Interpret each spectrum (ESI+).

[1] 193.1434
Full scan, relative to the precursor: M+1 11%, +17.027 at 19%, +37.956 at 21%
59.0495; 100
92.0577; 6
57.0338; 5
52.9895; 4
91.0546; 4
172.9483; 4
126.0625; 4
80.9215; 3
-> Likely formula C9H20O4 ([M+H]+, ion C9H21O4+). Estimated probability 0.96. tR 193 s. CE 35.
Peak formulas, by exact mass: 57.0338 = C3H5O+; 59.0495 = C3H7O+; 91.0546 = C7H7+
Ranked candidates for C9H20O4 [M+H]+: 19% 2-[2-(2-hydroxypropoxy)propoxy]propan-1-ol, CC(O)COC(C)COC(C)CO; 10% 1-[2-(2-hydroxypropoxy)propoxy]propan-2-ol, CC(O)COCC(C)OCC(C)O; 7% 3-[3-(3-hydroxypropoxy)propoxy]propan-1-ol, OCCCOCCCOCCCO; 64% none of these

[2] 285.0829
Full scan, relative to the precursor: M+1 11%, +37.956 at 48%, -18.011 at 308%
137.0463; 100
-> Composition C10H13N4O6+; not identified further. Estimated probability 0.99. tR 202 s. CE 35.
Peak formulas, by exact mass: 137.0463 = C5H5N4O+

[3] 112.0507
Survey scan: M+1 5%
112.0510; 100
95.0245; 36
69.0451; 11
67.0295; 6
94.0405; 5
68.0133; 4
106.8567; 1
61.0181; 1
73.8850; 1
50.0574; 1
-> Level 2: Cytosine | C4H5N3O | [M+H]+ | N=c1ccnc(O)[nH]1 A positional isomer or stereoisomer could give the same spectrum. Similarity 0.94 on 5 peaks. tR 199 s. CE 35.
Peak formulas, by exact mass: 67.0295 = C3H3N2+; 68.0133 = C3H2NO+; 69.0451 = C3H5N2+; 94.0405 = C4H4N3+; 95.0245 = C4H3N2O+; 112.0510 = precursor

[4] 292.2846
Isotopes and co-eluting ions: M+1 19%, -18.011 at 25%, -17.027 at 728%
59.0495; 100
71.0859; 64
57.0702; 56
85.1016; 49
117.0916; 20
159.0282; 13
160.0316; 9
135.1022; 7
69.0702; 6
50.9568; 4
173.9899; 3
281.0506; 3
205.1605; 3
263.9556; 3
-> Likely formula C16H34O3 ([M+NH4]+, ion C16H38NO3+). Estimated probability 0.95. tR 198 s. CE 35.
Peak formulas, by exact mass: 57.0702 = C4H9+; 59.0495 = C3H7O+; 69.0702 = C5H9+; 71.0859 = C5H11+; 85.1016 = C6H13+; 117.0916 = C6H13O2+; 135.1022 = C6H15O3+

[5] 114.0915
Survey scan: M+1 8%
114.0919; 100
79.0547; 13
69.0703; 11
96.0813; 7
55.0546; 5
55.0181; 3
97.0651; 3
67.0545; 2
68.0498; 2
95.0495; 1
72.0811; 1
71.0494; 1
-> Composition C6H12NO+; not identified further. Estimated probability 1.00. tR 196 s. CE 35.
Peak formulas, by exact mass: 55.0181 = C3H3O+; 55.0546 = C4H7+; 67.0545 = C5H7+; 68.0498 = C4H6N+; 69.0703 = C5H9+; 71.0494 = C4H7O+; 72.0811 = C4H10N+; 79.0547 = C6H7+; 96.0813 = C6H10N+; 97.0651 = C6H9O+; 114.0919 = precursor

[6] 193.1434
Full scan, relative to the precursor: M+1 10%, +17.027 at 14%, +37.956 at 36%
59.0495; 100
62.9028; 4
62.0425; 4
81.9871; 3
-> Composition C9H21O4+; not identified further. Estimated probability 0.97. tR 198 s. CE 35.
Peak formulas, by exact mass: 59.0495 = C3H7O+

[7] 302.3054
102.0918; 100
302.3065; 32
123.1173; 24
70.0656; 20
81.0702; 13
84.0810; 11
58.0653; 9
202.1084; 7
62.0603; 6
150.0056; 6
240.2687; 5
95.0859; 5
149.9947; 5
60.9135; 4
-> Composition C18H40NO2+; not identified further. Estimated probability 0.97. tR 186 s. CE 35.
Peak formulas, by exact mass: 81.0702 = C6H9+; 95.0859 = C7H11+; 123.1173 = C9H15+; 240.2687 = C16H34N+; 302.3065 = precursor

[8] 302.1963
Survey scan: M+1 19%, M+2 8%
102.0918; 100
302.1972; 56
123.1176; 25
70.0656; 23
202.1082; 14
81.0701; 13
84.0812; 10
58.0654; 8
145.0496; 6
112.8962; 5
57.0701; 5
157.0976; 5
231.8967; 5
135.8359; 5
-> Likely formula C15H27NO5 ([M+H]+, ion C15H28NO5+). Estimated probability 0.94. tR 187 s. CE 35.
Peak formulas, by exact mass: 57.0701 = C4H9+; 58.0654 = C3H8N+; 70.0656 = C4H8N+; 81.0701 = C6H9+; 84.0812 = C5H10N+; 102.0918 = C5H12NO+; 123.1176 = C9H15+; 145.0496 = C6H9O4+; 202.1082 = C9H16NO4+; 302.1972 = precursor
Ranked candidates for C15H27NO5 [M+H]+: 30% CC1(C)CC(O)CC(C)(C)N1CCOC(=O)CCC(=O)O; 30% CC1(C)CC(OC(=O)CCC(=O)O)CC(C)(C)N1CCO; 40% none of these

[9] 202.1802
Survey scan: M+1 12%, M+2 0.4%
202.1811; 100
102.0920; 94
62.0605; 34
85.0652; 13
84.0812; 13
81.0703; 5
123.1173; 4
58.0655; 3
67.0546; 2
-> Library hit: 4-Hydroxy-1-(2-hydroxyethyl)-2,2,6,6-tetramethylpiperidine; C11H23NO2; [M+H]+; CC1(C)CC(O)CC(C)(C)N1CCO. tR 203 s. CE 35.
Peak formulas, by exact mass: 58.0655 = C3H8N+; 62.0605 = C2H8NO+; 67.0546 = C5H7+; 81.0703 = C6H9+; 84.0812 = C5H10N+ tetrahydropyridinium (piperidine type); 85.0652 = C5H9O+; 102.0920 = C5H12NO+; 123.1173 = C9H15+; 202.1811 = precursor

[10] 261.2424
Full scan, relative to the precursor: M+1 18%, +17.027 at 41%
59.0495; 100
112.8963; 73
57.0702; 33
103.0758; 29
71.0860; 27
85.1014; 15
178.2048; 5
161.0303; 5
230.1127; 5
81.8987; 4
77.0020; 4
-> Likely formula C15H32O3 ([M+H]+, ion C15H33O3+). Likely class: Organooxygen compounds. Estimated probability 0.96. tR 192 s. CE 35.
Peak formulas, by exact mass: 57.0702 = C4H9+; 59.0495 = C3H7O+; 71.0860 = C5H11+; 85.1014 = C6H13+; 103.0758 = C5H11O2+
Ranked candidates for C15H32O3 [M+H]+: 45% 1-[2-(2-methoxyethoxy)ethoxy]decane, CCCCCCCCCCOCCOCCOC; 55% none of these

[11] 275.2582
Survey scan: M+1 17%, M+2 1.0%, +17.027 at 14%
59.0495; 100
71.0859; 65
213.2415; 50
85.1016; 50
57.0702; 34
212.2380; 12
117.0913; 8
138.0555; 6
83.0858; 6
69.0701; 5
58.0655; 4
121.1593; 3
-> Likely formula C16H34O3 ([M+H]+, ion C16H35O3+). Estimated probability 0.97. tR 186 s. CE 35.
Peak formulas, by exact mass: 57.0702 = C4H9+; 59.0495 = C3H7O+; 69.0701 = C5H9+; 71.0859 = C5H11+; 83.0858 = C6H11+; 85.1016 = C6H13+; 117.0913 = C6H13O2+
Ranked candidates for C16H34O3 [M+H]+: 11% 1-(1-decoxypropan-2-yloxy)propan-2-ol, CCCCCCCCCCOCC(C)OCC(C)O; 8% CC(C)CCCC(C)CCOCC(C)OCC(C)O (in silico); 81% none of these

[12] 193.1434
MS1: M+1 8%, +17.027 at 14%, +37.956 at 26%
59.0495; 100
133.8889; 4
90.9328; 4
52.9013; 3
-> Composition C9H21O4+; not identified further. Estimated probability 0.96. tR 188 s. CE 35.
Peak formulas, by exact mass: 59.0495 = C3H7O+

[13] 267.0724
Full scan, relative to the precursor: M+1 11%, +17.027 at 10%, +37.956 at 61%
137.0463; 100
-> Likely formula C10H10N4O5 ([M+H]+, ion C10H11N4O5+). Estimated probability 0.97. tR 203 s. CE 35.
Peak formulas, by exact mass: 137.0463 = C5H5N4O+
Ranked candidates for C10H10N4O5 [M+H]+: 15% O=CC(CO)OC(C=O)n1cnc2c(=O)[nH]cnc21; 85% none of these

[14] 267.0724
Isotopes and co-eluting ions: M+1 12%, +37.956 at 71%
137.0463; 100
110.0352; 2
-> Likely formula C10H10N4O5 ([M+H]+, ion C10H11N4O5+). Estimated probability 0.97. tR 198 s. CE 35.
Peak formulas, by exact mass: 137.0463 = C5H5N4O+
Ranked candidates for C10H10N4O5 [M+H]+: 45% O=CC(CO)OC(C=O)n1cnc2c(=O)[nH]cnc21; 55% none of these

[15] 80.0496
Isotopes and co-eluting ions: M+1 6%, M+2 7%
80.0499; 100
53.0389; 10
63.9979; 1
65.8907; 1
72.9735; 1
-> Composition C5H6N+; not identified further. Estimated probability 1.00. tR 201 s. CE 35.
Peak formulas, by exact mass: 53.0389 = C4H5+; 80.0499 = precursor

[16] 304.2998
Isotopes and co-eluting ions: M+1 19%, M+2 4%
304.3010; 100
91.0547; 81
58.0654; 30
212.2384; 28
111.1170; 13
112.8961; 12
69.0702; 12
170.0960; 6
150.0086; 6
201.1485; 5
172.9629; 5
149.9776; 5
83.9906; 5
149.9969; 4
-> [M]+ of C21H38N: Benzododecinium, CCCCCCCCCCCC[N+](C)(C)Cc1ccccc1, or an isomer much like it. Likely class: Benzene and substituted derivatives. Estimated probability 0.93. tR 195 s. CE 35.
Peak formulas, by exact mass: 58.0654 = C3H8N+; 69.0702 = C5H9+; 91.0547 = C7H7+; 111.1170 = C8H15+; 212.2384 = C14H30N+; 304.3010 = precursor
Ranked candidates for C21H38N [M]+: 93% Benzododecinium, CCCCCCCCCCCC[N+](C)(C)Cc1ccccc1; 7% none of these

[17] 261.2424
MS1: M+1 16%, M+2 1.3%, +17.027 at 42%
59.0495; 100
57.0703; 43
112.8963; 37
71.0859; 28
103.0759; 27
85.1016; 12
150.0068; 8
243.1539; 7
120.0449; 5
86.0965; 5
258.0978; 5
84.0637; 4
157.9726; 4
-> Likely formula C15H32O3 ([M+H]+, ion C15H33O3+). Estimated probability 0.96. tR 187 s. CE 35.
Peak formulas, by exact mass: 57.0703 = C4H9+; 59.0495 = C3H7O+; 71.0859 = C5H11+; 85.1016 = C6H13+; 103.0759 = C5H11O2+
Ranked candidates for C15H32O3 [M+H]+: 45% 1-[2-(2-methoxyethoxy)ethoxy]decane, CCCCCCCCCCOCCOCCOC; 55% none of these

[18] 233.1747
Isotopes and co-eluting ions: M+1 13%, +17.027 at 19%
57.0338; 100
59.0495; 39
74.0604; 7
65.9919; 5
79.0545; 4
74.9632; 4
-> Composition C12H25O4+; not identified further. Estimated probability 0.98. tR 189 s. CE 35.
Peak formulas, by exact mass: 57.0338 = C3H5O+; 59.0495 = C3H7O+; 79.0545 = C6H7+
Ranked candidates: 5% C=CCOCC(C)OCC(C)OCC(C)O as [M+H]+; 5% Tetrapropylene glycol, CC(O)COC(C)COC(C)COC(C)CO as [M+H-H2O]+; 90% none of these

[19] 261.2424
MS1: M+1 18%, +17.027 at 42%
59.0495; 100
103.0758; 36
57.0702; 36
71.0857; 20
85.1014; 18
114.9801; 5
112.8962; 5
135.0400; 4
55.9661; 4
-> Likely formula C15H32O3 ([M+H]+, ion C15H33O3+). Likely class: Organooxygen compounds. Estimated probability 0.97. tR 201 s. CE 35.
Peak formulas, by exact mass: 57.0702 = C4H9+; 59.0495 = C3H7O+; 71.0857 = C5H11+; 85.1014 = C6H13+; 103.0758 = C5H11O2+
Ranked candidates for C15H32O3 [M+H]+: 45% 1-[2-(2-methoxyethoxy)ethoxy]decane, CCCCCCCCCCOCCOCCOC; 55% none of these

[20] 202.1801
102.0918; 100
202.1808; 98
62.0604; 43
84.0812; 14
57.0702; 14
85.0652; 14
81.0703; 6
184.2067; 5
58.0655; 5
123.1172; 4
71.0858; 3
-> C11H23NO2, seen as [M+H]+. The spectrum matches 4-Hydroxy-1-(2-hydroxyethyl)-2,2,6,6-tetramethylpiperidine, CC1(C)CC(O)CC(C)(C)N1CCO (MSI level 2). Isomers are not excluded. tR 194 s. CE 35.
Peak formulas, by exact mass: 57.0702 = C4H9+; 58.0655 = C3H8N+; 62.0604 = C2H8NO+; 81.0703 = C6H9+; 84.0812 = C5H10N+ tetrahydropyridinium (piperidine type); 85.0652 = C5H9O+; 102.0918 = C5H12NO+; 123.1172 = C9H15+; 202.1808 = precursor

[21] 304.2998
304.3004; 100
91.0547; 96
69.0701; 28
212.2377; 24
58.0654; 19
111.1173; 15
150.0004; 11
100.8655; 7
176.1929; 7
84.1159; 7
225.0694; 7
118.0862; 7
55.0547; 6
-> [M]+ of C21H38N: Benzododecinium, CCCCCCCCCCCC[N+](C)(C)Cc1ccccc1, or an isomer much like it. Likely class: Benzene and substituted derivatives. Estimated probability 0.91. tR 202 s. CE 35.
Peak formulas, by exact mass: 55.0547 = C4H7+; 58.0654 = C3H8N+; 69.0701 = C5H9+; 91.0547 = C7H7+; 111.1173 = C8H15+; 212.2377 = C14H30N+; 304.3004 = precursor
Ranked candidates for C21H38N [M]+: 91% Benzododecinium, CCCCCCCCCCCC[N+](C)(C)Cc1ccccc1; 9% none of these

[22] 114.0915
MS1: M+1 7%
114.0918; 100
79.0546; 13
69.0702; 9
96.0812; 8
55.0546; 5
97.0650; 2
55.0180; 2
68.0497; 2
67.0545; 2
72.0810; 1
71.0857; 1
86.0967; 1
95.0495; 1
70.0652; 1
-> Composition C6H12NO+; not identified further. Estimated probability 1.00. tR 190 s. CE 35.
Peak formulas, by exact mass: 55.0180 = C3H3O+; 55.0546 = C4H7+; 67.0545 = C5H7+; 68.0497 = C4H6N+; 69.0702 = C5H9+; 70.0652 = C4H8N+; 71.0857 = C5H11+; 72.0810 = C4H10N+; 79.0546 = C6H7+; 86.0967 = C5H12N+; 96.0812 = C6H10N+; 97.0650 = C6H9O+; 114.0918 = precursor

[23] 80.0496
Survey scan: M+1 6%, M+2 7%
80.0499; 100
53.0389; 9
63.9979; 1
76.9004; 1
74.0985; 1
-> Composition C5H6N+; not identified further. Estimated probability 0.96. tR 191 s. CE 35.
Peak formulas, by exact mass: 53.0389 = C4H5+; 80.0499 = precursor

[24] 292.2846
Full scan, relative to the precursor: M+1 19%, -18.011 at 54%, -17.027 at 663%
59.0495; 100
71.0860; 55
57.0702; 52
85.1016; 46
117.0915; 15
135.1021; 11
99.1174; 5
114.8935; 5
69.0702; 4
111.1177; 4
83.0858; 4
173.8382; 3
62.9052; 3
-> Likely formula C16H34O3 ([M+NH4]+, ion C16H38NO3+). Estimated probability 0.95. tR 193 s. CE 35.
Peak formulas, by exact mass: 57.0702 = C4H9+; 59.0495 = C3H7O+; 69.0702 = C5H9+; 71.0860 = C5H11+; 85.1016 = C6H13+; 99.1174 = C7H15+; 111.1177 = C8H15+; 117.0915 = C6H13O2+; 135.1021 = C6H15O3+

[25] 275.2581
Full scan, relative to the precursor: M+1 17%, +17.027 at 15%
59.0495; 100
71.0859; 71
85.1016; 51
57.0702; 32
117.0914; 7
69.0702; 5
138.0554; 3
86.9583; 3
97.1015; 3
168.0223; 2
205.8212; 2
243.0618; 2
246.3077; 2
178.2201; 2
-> Likely formula C16H34O3 ([M+H]+, ion C16H35O3+). Estimated probability 0.99. tR 192 s. CE 35.
Peak formulas, by exact mass: 57.0702 = C4H9+; 59.0495 = C3H7O+; 69.0702 = C5H9+; 71.0859 = C5H11+; 85.1016 = C6H13+; 117.0914 = C6H13O2+
Ranked candidates for C16H34O3 [M+H]+: 11% 1-(1-decoxypropan-2-yloxy)propan-2-ol, CCCCCCCCCCOCC(C)OCC(C)O; 8% CC(C)CCCC(C)CCOCC(C)OCC(C)O (in silico); 81% none of these

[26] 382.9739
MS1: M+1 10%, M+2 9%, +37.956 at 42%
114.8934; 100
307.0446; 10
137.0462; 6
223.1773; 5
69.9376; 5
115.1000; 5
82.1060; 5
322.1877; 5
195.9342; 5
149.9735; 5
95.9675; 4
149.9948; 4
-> No confident match or formula. tR 200 s. CE 35.

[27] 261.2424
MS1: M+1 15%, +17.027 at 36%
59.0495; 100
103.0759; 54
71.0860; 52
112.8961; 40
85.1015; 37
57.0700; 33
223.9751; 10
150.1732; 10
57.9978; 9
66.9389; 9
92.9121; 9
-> Likely formula C15H32O3 ([M+H]+, ion C15H33O3+). Estimated probability 0.96. tR 197 s. CE 35.
Peak formulas, by exact mass: 57.0700 = C4H9+; 59.0495 = C3H7O+; 71.0860 = C5H11+; 85.1015 = C6H13+; 103.0759 = C5H11O2+
Ranked candidates for C15H32O3 [M+H]+: 45% 1-[2-(2-methoxyethoxy)ethoxy]decane, CCCCCCCCCCOCCOCCOC; 55% none of these

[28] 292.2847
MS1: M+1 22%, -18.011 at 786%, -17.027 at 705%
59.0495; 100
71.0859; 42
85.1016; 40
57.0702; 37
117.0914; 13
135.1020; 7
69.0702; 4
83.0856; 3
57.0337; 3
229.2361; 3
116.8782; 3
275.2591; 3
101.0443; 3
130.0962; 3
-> Likely formula C16H34O3 ([M+NH4]+, ion C16H38NO3+). Estimated probability 0.95. tR 188 s. CE 35.
Peak formulas, by exact mass: 57.0702 = C4H9+; 59.0495 = C3H7O+; 71.0859 = C5H11+; 85.1016 = C6H13+; 117.0914 = C6H13O2+; 135.1020 = C6H15O3+

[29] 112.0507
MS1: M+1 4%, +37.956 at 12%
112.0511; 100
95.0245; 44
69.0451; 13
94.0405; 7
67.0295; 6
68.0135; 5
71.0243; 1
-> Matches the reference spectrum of Cytosine. Formula C4H5N3O, ion [M+H]+, structure N=c1ccnc(O)[nH]1. Stereochemistry is not determined. Belongs to Organoheterocyclic compounds / Diazines. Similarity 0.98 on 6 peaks. tR 193 s. CE 35.
Peak formulas, by exact mass: 67.0295 = C3H3N2+; 68.0135 = C3H2NO+; 69.0451 = C3H5N2+; 71.0243 = C2H3N2O+; 94.0405 = C4H4N3+; 95.0245 = C4H3N2O+; 112.0511 = precursor

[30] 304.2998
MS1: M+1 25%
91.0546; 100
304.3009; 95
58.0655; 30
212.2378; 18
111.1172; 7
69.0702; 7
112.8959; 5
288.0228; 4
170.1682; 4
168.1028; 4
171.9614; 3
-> [M]+ of C21H38N: Benzododecinium, CCCCCCCCCCCC[N+](C)(C)Cc1ccccc1, or an isomer much like it. Estimated probability 0.95. tR 189 s. CE 35.
Peak formulas, by exact mass: 58.0655 = C3H8N+; 69.0702 = C5H9+; 91.0546 = C7H7+; 111.1172 = C8H15+; 212.2378 = C14H30N+; 304.3009 = precursor
Ranked candidates for C21H38N [M]+: 95% Benzododecinium, CCCCCCCCCCCC[N+](C)(C)Cc1ccccc1; 5% none of these

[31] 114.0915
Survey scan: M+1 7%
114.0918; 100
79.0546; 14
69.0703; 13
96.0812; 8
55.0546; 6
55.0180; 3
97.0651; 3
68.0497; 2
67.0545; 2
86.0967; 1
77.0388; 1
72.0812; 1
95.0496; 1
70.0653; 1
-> Composition C6H12NO+; not identified further. Estimated probability 1.00. tR 201 s. CE 35.
Peak formulas, by exact mass: 55.0180 = C3H3O+; 55.0546 = C4H7+; 67.0545 = C5H7+; 68.0497 = C4H6N+; 69.0703 = C5H9+; 70.0653 = C4H8N+; 72.0812 = C4H10N+; 79.0546 = C6H7+; 86.0967 = C5H12N+; 96.0812 = C6H10N+; 97.0651 = C6H9O+; 114.0918 = precursor

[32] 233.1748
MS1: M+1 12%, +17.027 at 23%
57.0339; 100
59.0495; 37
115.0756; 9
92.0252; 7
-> Likely formula C12H24O4 ([M+H]+, ion C12H25O4+). Estimated probability 0.92. tR 199 s. CE 35.
Peak formulas, by exact mass: 57.0339 = C3H5O+; 59.0495 = C3H7O+; 115.0756 = C6H11O2+

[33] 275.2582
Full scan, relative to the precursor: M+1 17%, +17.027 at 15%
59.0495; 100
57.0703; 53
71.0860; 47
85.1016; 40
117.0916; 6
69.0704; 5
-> Likely formula C16H34O3 ([M+H]+, ion C16H35O3+). Estimated probability 0.99. tR 199 s. CE 35.
Peak formulas, by exact mass: 57.0703 = C4H9+; 59.0495 = C3H7O+; 69.0704 = C5H9+; 71.0860 = C5H11+; 85.1016 = C6H13+; 117.0916 = C6H13O2+
Ranked candidates for C16H34O3 [M+H]+: 11% 1-(1-decoxypropan-2-yloxy)propan-2-ol, CCCCCCCCCCOCC(C)OCC(C)O; 8% CC(C)CCCC(C)CCOCC(C)OCC(C)O (in silico); 81% none of these

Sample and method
Sample origin: Vibrio cholerae
Instrument: Thermo Fusion Orbitrap
Sample metadata: method: hilic pos; material: bacterial cells; strain: N16961 background
Project: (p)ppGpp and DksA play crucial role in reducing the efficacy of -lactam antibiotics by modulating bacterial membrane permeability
